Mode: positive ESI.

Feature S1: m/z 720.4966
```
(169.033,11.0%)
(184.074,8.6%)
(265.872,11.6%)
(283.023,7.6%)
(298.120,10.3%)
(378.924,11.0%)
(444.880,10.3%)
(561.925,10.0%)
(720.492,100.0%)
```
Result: The ion is best explained as C41H71NO7P+. RT 386 s.
Fragment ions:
  184.074: C5H15NO4P+
  298.120: C14H21NO4P+
  720.492: C41H71NO7P+ precursor

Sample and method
Species: Homo sapiens
Mass spectrometer: maXis
Sample: material: axilla skin swab; treatment: immunosuppressant therapy after organ transplant; method: reverse phase C18, ESI positive, maXis Impact HD; extract: methanol 100%; clinical group: transplant recipients, chronic illness; time: clinic visit; side: Right
Project: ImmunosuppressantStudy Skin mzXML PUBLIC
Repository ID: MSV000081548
